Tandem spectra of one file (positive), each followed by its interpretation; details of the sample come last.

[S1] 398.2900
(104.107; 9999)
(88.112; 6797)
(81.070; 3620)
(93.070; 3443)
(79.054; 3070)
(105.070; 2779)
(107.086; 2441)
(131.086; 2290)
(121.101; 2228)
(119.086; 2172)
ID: Ion formula C22H40NO5+; adduct and structure open. Confidence 0.99. Observed at 189 s.
Fragment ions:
131.086 C10H11+
121.101 C9H13+
119.086 C9H11+
107.086 C8H11+
105.070 C8H9+
93.070 C7H9+
81.070 C6H9+
79.054 C6H7+

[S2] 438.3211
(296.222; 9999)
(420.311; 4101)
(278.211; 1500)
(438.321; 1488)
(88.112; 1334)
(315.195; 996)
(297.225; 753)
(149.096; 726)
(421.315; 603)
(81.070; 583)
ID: Likely formula C25H43NO5 ([M+H]+, ion C25H44NO5+). Confidence 0.80. Observed at 189 s.
Fragment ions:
438.321 C25H44NO5+ precursor
420.311 C25H42NO4+ loss of H2O
296.222 C17H30NO3+
278.211 C17H28NO2+
149.096 C10H13O+
88.112 C5H14N+
81.070 C6H9+

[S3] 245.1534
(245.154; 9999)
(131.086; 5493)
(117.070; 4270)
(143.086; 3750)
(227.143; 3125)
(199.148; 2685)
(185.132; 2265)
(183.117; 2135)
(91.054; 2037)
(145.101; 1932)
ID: Ion formula C16H21O2+; adduct and structure open. Confidence 1.00. Observed at 189 s.
Fragment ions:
245.154 C16H21O2+ precursor
227.143 C16H19O+ loss of H2O
199.148 C15H19+ loss of CH2O2
185.132 C14H17+ loss of C2H4O2
183.117 C14H15+ loss of C2H6O2
145.101 C11H13+
143.086 C11H11+
131.086 C10H11+
117.070 C9H9+
91.054 C7H7+

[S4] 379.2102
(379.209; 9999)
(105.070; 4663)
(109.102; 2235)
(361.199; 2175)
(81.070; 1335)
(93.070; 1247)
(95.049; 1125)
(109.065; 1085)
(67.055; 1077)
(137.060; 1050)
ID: Likely formula C21H30O6 ([M+H]+, ion C21H31O6+). Confidence 0.73. Observed at 190 s.
Fragment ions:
379.209 C21H31O6+ precursor
361.199 C21H29O5+ loss of H2O
137.060 C8H9O2+
109.102 C8H13+
109.065 C7H9O+
105.070 C8H9+
95.049 C6H7O+
93.070 C7H9+
81.070 C6H9+
67.055 C5H7+

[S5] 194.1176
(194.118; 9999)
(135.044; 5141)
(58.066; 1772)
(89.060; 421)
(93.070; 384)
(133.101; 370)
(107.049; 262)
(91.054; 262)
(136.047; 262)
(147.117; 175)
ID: Ion formula C11H16NO2+; adduct and structure open. Confidence 1.00. Observed at 190 s.
Possible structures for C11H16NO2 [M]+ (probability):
0.30 (4-carboxyphenyl)methyl-trimethylazanium, C[N+](C)(C)Cc1ccc(C(=O)O)cc1
0.70 not listed
Fragment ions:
194.118 C11H16NO2+ precursor
135.044 C8H7O2+ loss of C3H9N
133.101 C10H13+ loss of CH3NO2
107.049 C7H7O+ loss of C4H9NO
93.070 C7H9+
91.054 C7H7+
58.066 C3H8N+

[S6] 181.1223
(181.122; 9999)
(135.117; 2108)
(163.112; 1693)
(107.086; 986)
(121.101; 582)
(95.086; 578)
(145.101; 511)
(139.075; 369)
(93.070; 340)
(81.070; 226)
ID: [M+H]+, C11H16O2, CC1(C)CCCC2(C)OC(=O)C=C12, Dihydroactinidiolide [level 2]. Observed at 190 s.
Fragment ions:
181.122 C11H17O2+ precursor
163.112 C11H15O+ loss of H2O
145.101 C11H13+ loss of 2 H2O
139.075 C8H11O2+ loss of C3H6
135.117 C10H15+ loss of CH2O2
121.101 C9H13+ loss of C2H4O2
107.086 C8H11+ loss of C3H6O2
95.086 C7H11+ loss of C4H6O2
93.070 C7H9+ loss of C4H8O2
81.070 C6H9+

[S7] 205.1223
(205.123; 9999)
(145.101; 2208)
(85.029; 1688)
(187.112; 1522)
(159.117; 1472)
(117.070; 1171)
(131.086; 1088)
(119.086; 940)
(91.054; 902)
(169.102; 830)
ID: Ion formula C13H17O2+; adduct and structure open. Confidence 1.00. Observed at 191 s.
Fragment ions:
205.123 C13H17O2+ precursor
187.112 C13H15O+ loss of H2O
169.102 C13H13+ loss of 2 H2O
159.117 C12H15+ loss of CH2O2
145.101 C11H13+ loss of C2H4O2
131.086 C10H11+ loss of C3H6O2
119.086 C9H11+ loss of C4H6O2
117.070 C9H9+ loss of C4H8O2
91.054 C7H7+
85.029 C4H5O2+

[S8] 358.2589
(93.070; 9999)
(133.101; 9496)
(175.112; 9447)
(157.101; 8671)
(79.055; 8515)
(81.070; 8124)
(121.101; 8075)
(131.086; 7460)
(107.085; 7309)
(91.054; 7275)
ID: Likely formula C19H32O5 ([M+NH4]+, ion C19H36NO5+). Confidence 0.98. Observed at 193 s.
Fragment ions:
175.112 C12H15O+
157.101 C12H13+
133.101 C10H13+
131.086 C10H11+
121.101 C9H13+
107.085 C8H11+
93.070 C7H9+
91.054 C7H7+
81.070 C6H9+
79.055 C6H7+

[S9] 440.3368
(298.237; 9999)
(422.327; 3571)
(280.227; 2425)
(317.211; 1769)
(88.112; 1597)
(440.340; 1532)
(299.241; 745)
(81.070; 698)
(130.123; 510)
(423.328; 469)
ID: Best ion formula, uncertain: C25H46NO5+. Confidence 0.59. Observed at 193 s.
Fragment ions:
440.340 C25H46NO5+ precursor
422.327 C25H44NO4+ loss of H2O
298.237 C17H32NO3+
280.227 C17H30NO2+
130.123 C7H16NO+
88.112 C5H14N+
81.070 C6H9+

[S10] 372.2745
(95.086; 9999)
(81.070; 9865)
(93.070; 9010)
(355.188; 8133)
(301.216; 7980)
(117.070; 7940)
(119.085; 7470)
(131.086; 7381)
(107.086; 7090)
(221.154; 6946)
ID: Likely formula C20H34O5 ([M+NH4]+, ion C20H38NO5+). Confidence 1.00. Observed at 194 s.
Possible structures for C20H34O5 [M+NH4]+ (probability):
0.15 alprostadil, CCCCCC(O)C=CC1C(O)CC(=O)C1CCCCCCC(=O)O
0.05 Prostaglandin H1, CCCCCC(O)C=CC1C2CC(OO2)C1CCCCCCC(=O)O
0.80 not listed
Fragment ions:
301.216 C20H29O2+ loss of H9NO3
131.086 C10H11+
119.085 C9H11+
117.070 C9H9+
107.086 C8H11+
95.086 C7H11+
93.070 C7H9+
81.070 C6H9+

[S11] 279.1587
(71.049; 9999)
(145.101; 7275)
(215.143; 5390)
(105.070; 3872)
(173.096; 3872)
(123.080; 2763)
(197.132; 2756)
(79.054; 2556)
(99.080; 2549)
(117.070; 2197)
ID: Likely formula C16H22O4 ([M+H]+, ion C16H23O4+). Confidence 0.85. Observed at 194 s.
Fragment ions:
215.143 C15H19O+ loss of CH2O2 + H2O
197.132 C15H17+ loss of CH6O4
173.096 C12H13O+
145.101 C11H13+
123.080 C8H11O+
117.070 C9H9+
105.070 C8H9+
99.080 C6H11O+
79.054 C6H7+
71.049 C4H7O+

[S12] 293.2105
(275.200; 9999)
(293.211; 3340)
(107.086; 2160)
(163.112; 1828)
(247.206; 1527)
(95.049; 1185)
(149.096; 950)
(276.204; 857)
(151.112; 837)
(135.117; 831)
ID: Ion formula C18H29O3+; adduct and structure open. Confidence 0.99. Observed at 195 s.
Possible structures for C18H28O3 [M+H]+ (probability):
0.07 FA 18:4+1O, CCC=CCC1C(=O)C=CC1CCCCCCCC(=O)O
0.06 8-[5-[(E)-hex-1-enyl]furan-2-yl]octanoic acid, CCCCC=Cc1ccc(CCCCCCCC(=O)O)o1
0.87 not listed
Fragment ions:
293.211 C18H29O3+ precursor
275.200 C18H27O2+ loss of H2O
247.206 C17H27O+ loss of CH2O2
163.112 C11H15O+
151.112 C10H15O+
149.096 C10H13O+
135.117 C10H15+
107.086 C8H11+
95.049 C6H7O+

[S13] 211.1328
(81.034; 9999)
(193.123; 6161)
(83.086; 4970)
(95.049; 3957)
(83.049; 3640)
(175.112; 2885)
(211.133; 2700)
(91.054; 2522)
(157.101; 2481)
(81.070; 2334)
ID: Ion formula C12H19O3+; adduct and structure open. Confidence 1.00. Observed at 195 s.
Fragment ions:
211.133 C12H19O3+ precursor
193.123 C12H17O2+ loss of H2O
175.112 C12H15O+ loss of 2 H2O
157.101 C12H13+ loss of 3 H2O
95.049 C6H7O+
91.054 C7H7+
83.086 C6H11+
83.049 C5H7O+
81.070 C6H9+
81.034 C5H5O+

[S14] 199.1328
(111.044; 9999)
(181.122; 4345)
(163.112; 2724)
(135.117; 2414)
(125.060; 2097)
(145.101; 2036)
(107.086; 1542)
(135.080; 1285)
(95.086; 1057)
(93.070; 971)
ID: Ion formula C11H19O3+; adduct and structure open. Confidence 1.00. Observed at 196 s.
Fragment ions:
181.122 C11H17O2+ loss of H2O
163.112 C11H15O+ loss of 2 H2O
145.101 C11H13+ loss of 3 H2O
135.117 C10H15+ loss of CH2O2 + H2O
135.080 C9H11O+ loss of C2H8O2
125.060 C7H9O2+ loss of C4H10O
111.044 C6H7O2+ loss of C5H12O
107.086 C8H11+ loss of C3H8O3
95.086 C7H11+
93.070 C7H9+

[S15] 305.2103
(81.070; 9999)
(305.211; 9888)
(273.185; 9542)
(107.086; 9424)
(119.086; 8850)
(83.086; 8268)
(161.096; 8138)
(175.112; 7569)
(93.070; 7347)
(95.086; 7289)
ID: Ion formula C19H29O3+; adduct and structure open. Confidence 1.00. Observed at 196 s.
Fragment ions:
305.211 C19H29O3+ precursor
273.185 C18H25O2+ loss of CH4O
175.112 C12H15O+
161.096 C11H13O+
119.086 C9H11+
107.086 C8H11+
95.086 C7H11+
93.070 C7H9+
83.086 C6H11+
81.070 C6H9+

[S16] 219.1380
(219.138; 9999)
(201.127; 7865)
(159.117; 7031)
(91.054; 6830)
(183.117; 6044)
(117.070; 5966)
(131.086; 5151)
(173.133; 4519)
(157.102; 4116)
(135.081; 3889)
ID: Ion formula C14H19O2+; adduct and structure open. Confidence 1.00. Observed at 196 s.
Fragment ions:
219.138 C14H19O2+ precursor
201.127 C14H17O+ loss of H2O
183.117 C14H15+ loss of 2 H2O
173.133 C13H17+ loss of CH2O2
159.117 C12H15+ loss of C2H4O2
157.102 C12H13+ loss of C2H6O2
135.081 C9H11O+ loss of C5H8O
131.086 C10H11+ loss of C4H8O2
117.070 C9H9+
91.054 C7H7+

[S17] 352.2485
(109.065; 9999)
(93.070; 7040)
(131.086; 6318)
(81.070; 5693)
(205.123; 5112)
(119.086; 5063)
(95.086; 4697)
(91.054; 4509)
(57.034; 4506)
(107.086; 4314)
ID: Likely formula C20H30O4 ([M+NH4]+, ion C20H34NO4+). Confidence 0.94. Observed at 197 s.
Fragment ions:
205.123 C13H17O2+
131.086 C10H11+
119.086 C9H11+
109.065 C7H9O+
107.086 C8H11+
95.086 C7H11+
93.070 C7H9+
91.054 C7H7+
81.070 C6H9+
57.034 C3H5O+

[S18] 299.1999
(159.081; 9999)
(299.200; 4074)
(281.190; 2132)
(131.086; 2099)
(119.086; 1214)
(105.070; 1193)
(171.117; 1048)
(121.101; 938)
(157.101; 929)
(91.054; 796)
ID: Ion formula C20H27O2+; adduct and structure open. Confidence 1.00. Observed at 197 s.
Fragment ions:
299.200 C20H27O2+ precursor
281.190 C20H25O+ loss of H2O
171.117 C13H15+
159.081 C11H11O+
157.101 C12H13+
131.086 C10H11+
121.101 C9H13+
119.086 C9H11+
105.070 C8H9+
91.054 C7H7+

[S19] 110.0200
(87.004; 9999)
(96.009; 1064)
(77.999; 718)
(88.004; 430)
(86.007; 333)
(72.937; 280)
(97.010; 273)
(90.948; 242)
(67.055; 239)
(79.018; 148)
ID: No annotation. Observed at 198 s.

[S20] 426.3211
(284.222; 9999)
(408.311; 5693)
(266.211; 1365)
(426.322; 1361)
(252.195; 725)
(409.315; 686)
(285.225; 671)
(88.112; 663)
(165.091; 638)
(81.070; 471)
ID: Ion formula C24H44NO5+; adduct and structure open. Confidence 1.00. Observed at 199 s.
Fragment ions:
426.322 C24H44NO5+ precursor
408.311 C24H42NO4+ loss of H2O
284.222 C16H30NO3+
266.211 C16H28NO2+
252.195 C15H26NO2+
165.091 C10H13O2+
88.112 C5H14N+
81.070 C6H9+

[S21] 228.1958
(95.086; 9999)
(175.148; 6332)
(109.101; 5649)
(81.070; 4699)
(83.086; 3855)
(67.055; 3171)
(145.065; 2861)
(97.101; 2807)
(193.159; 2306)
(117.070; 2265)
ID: Ion formula C13H26NO2+; adduct and structure open. Likely class: Fatty Acyls. Confidence 1.00. Observed at 199 s.
Fragment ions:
193.159 C13H21O+ loss of H2O + NH3
175.148 C13H19+ loss of 2 H2O + NH3
117.070 C9H9+
109.101 C8H13+
97.101 C7H13+
95.086 C7H11+
83.086 C6H11+
81.070 C6H9+
67.055 C5H7+

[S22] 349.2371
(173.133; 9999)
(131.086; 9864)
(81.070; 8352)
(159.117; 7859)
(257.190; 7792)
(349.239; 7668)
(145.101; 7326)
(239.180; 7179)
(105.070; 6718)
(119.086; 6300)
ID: Ion formula C21H33O4+; adduct and structure open. Confidence 1.00. Observed at 200 s.
Fragment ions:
349.239 C21H33O4+ precursor
257.190 C18H25O+ loss of C3H8O3
239.180 C18H23+
173.133 C13H17+
159.117 C12H15+
145.101 C11H13+
131.086 C10H11+
119.086 C9H11+
105.070 C8H9+
81.070 C6H9+

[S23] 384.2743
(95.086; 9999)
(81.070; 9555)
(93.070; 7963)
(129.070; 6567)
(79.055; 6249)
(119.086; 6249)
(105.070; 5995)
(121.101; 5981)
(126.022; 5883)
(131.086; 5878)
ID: Best ion formula, uncertain: C21H38NO5+. Confidence 0.78. Observed at 200 s.
Fragment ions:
131.086 C10H11+
129.070 C10H9+
121.101 C9H13+
119.086 C9H11+
105.070 C8H9+
95.086 C7H11+
93.070 C7H9+
81.070 C6H9+
79.055 C6H7+

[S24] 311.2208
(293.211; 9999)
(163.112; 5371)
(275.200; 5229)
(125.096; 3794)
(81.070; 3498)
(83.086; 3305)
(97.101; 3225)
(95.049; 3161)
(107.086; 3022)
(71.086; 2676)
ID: Ion formula C18H31O4+; adduct and structure open. Confidence 1.00. Observed at 201 s.
Fragment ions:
293.211 C18H29O3+ loss of H2O
275.200 C18H27O2+ loss of 2 H2O
163.112 C11H15O+
125.096 C8H13O+
107.086 C8H11+
97.101 C7H13+
95.049 C6H7O+
83.086 C6H11+
81.070 C6H9+
71.086 C5H11+

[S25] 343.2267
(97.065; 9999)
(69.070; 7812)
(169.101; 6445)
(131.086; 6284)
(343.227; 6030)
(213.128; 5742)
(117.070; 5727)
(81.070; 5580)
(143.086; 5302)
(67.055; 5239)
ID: Ion formula C22H31O3+; adduct and structure open. Confidence 1.00. Observed at 201 s.
Fragment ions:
343.227 C22H31O3+ precursor
213.128 C15H17O+
169.101 C13H13+
143.086 C11H11+
131.086 C10H11+
117.070 C9H9+
97.065 C6H9O+
81.070 C6H9+
69.070 C5H9+
67.055 C5H7+

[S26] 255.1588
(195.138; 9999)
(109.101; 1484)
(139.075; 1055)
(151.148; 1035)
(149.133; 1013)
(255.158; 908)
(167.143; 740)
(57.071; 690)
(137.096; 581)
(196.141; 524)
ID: Likely formula C14H22O4 ([M+H]+, ion C14H23O4+). Confidence 0.91. Observed at 202 s.
Fragment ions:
255.158 C14H23O4+ precursor
195.138 C12H19O2+ loss of C2H4O2
167.143 C11H19O+ loss of C3H4O3
151.148 C11H19+
149.133 C11H17+
139.075 C8H11O2+
137.096 C9H13O+
109.101 C8H13+

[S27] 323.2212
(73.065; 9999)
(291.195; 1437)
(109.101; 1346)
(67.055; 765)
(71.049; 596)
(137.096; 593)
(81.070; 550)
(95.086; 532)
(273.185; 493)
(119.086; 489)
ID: Ion formula C19H31O4+; adduct and structure open. Confidence 0.99. Observed at 203 s.
Fragment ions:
291.195 C18H27O3+ loss of CH4O
273.185 C18H25O2+ loss of CH6O2
137.096 C9H13O+
119.086 C9H11+
109.101 C8H13+
95.086 C7H11+
81.070 C6H9+
73.065 C4H9O+
71.049 C4H7O+
67.055 C5H7+

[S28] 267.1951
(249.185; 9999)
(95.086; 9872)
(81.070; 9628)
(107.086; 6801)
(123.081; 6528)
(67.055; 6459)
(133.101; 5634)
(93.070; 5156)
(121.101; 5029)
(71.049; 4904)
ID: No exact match. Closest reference: FA 18:2;O3 ([M+H-2H2O]+ 293.2111), shifted by -26.0157 (-C2H2). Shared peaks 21, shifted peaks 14. Ion formula C16H27O3+. The scaffold is a hypothesis. Observed at 204 s.
Fragment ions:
249.185 C16H25O2+ loss of H2O
133.101 C10H13+
123.081 C8H11O+
121.101 C9H13+
107.086 C8H11+
95.086 C7H11+
93.070 C7H9+
81.070 C6H9+
71.049 C4H7O+
67.055 C5H7+

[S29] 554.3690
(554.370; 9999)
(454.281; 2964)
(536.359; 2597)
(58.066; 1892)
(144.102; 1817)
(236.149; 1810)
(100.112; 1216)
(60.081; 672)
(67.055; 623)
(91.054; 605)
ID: Likely formula C30H51NO8 ([M+H]+, ion C30H52NO8+). Confidence 0.78. Observed at 204 s.
Fragment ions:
554.370 C30H52NO8+ precursor
536.359 C30H50NO7+ loss of H2O
454.281 C24H40NO7+
236.149 C10H22NO5+
144.102 C7H14NO2+
100.112 C6H14N+
91.054 C7H7+
67.055 C5H7+
60.081 C3H10N+
58.066 C3H8N+

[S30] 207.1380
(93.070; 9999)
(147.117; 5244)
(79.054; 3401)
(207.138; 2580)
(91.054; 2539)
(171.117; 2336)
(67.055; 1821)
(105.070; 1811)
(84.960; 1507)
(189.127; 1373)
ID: Ion formula C13H19O2+; adduct and structure open. Confidence 1.00. Observed at 205 s.
Fragment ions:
207.138 C13H19O2+ precursor
189.127 C13H17O+ loss of H2O
171.117 C13H15+ loss of 2 H2O
147.117 C11H15+ loss of C2H4O2
105.070 C8H9+
93.070 C7H9+
91.054 C7H7+
79.054 C6H7+
67.055 C5H7+

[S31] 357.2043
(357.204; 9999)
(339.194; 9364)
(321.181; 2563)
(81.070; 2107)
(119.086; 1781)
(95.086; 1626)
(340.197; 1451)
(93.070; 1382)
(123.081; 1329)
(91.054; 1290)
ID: Ion formula C22H29O4+; adduct and structure open. Confidence 0.94. Observed at 205 s.
Fragment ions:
357.204 C22H29O4+ precursor
339.194 C22H27O3+ loss of H2O
123.081 C8H11O+
119.086 C9H11+
95.086 C7H11+
93.070 C7H9+
91.054 C7H7+
81.070 C6H9+

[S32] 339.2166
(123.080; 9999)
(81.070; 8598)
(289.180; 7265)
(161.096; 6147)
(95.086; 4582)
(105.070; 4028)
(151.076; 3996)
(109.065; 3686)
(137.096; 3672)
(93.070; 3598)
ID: Likely formula C19H30O5 ([M+H]+, ion C19H31O5+). Confidence 0.72. Observed at 205 s.
Fragment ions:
289.180 C18H25O3+ loss of CH6O2
161.096 C11H13O+
151.076 C9H11O2+
137.096 C9H13O+
123.080 C8H11O+
109.065 C7H9O+
105.070 C8H9+
95.086 C7H11+
93.070 C7H9+
81.070 C6H9+

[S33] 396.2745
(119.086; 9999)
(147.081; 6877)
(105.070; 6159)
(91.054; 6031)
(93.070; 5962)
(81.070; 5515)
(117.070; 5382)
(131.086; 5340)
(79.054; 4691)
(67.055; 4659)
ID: Ion formula C22H38NO5+; adduct and structure open. Confidence 1.00. Observed at 206 s.
Fragment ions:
147.081 C10H11O+
131.086 C10H11+
119.086 C9H11+
117.070 C9H9+
105.070 C8H9+
93.070 C7H9+
91.054 C7H7+
81.070 C6H9+
79.054 C6H7+
67.055 C5H7+

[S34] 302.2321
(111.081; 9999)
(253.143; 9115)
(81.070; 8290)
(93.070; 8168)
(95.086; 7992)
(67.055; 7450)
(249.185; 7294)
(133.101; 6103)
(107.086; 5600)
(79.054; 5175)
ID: Likely formula C16H28O4 ([M+NH4]+, ion C16H32NO4+). Confidence 0.94. Observed at 206 s.
Fragment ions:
249.185 C16H25O2+ loss of 2 H2O + NH3
133.101 C10H13+
111.081 C7H11O+
107.086 C8H11+
95.086 C7H11+
93.070 C7H9+
81.070 C6H9+
79.054 C6H7+
67.055 C5H7+

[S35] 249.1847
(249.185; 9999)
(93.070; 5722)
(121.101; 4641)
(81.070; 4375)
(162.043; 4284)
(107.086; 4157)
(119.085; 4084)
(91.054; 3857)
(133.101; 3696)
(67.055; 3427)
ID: Ion formula C16H25O2+; adduct and structure open. Confidence 1.00. Co-elutes with S34, which gives this ion as a fragment: possibly formed in the source. Observed at 206 s.
Fragment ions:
249.185 C16H25O2+ precursor
133.101 C10H13+
121.101 C9H13+
119.085 C9H11+
107.086 C8H11+
93.070 C7H9+
91.054 C7H7+
81.070 C6H9+
67.055 C5H7+

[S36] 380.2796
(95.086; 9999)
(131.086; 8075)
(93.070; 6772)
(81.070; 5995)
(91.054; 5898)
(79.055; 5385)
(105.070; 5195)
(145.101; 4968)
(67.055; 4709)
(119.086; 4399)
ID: Ion formula C22H38NO4+; adduct and structure open. Confidence 1.00. Observed at 207 s.
Fragment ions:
145.101 C11H13+
131.086 C10H11+
119.086 C9H11+
105.070 C8H9+
95.086 C7H11+
93.070 C7H9+
91.054 C7H7+
81.070 C6H9+
79.055 C6H7+
67.055 C5H7+

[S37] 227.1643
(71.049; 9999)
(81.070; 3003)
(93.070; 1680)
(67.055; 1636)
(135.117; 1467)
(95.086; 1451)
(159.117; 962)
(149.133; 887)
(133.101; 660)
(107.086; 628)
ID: Ion formula C13H23O3+; adduct and structure open. Confidence 1.00. Observed at 207 s.
Fragment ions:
159.117 C12H15+ loss of CH8O3
149.133 C11H17+ loss of C2H6O3
135.117 C10H15+ loss of C3H8O3
133.101 C10H13+ loss of C3H10O3
107.086 C8H11+
95.086 C7H11+
93.070 C7H9+
81.070 C6H9+
71.049 C4H7O+
67.055 C5H7+

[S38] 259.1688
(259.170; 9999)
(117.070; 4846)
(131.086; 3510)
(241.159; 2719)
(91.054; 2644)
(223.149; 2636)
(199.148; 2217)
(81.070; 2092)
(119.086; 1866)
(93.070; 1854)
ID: Ion formula C17H23O2+; adduct and structure open. Confidence 1.00. Observed at 207 s.
Fragment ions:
259.170 C17H23O2+ precursor
241.159 C17H21O+ loss of H2O
223.149 C17H19+ loss of 2 H2O
199.148 C15H19+ loss of C2H4O2
131.086 C10H11+
119.086 C9H11+
117.070 C9H9+
93.070 C7H9+
91.054 C7H7+
81.070 C6H9+

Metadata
Source given for the study: environmental samples
Mass spectrometer: Q Exactive
Preparation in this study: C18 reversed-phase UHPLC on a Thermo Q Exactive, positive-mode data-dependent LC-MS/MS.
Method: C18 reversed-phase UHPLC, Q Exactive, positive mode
Data set: EMP 500 Metabolomics
Tags: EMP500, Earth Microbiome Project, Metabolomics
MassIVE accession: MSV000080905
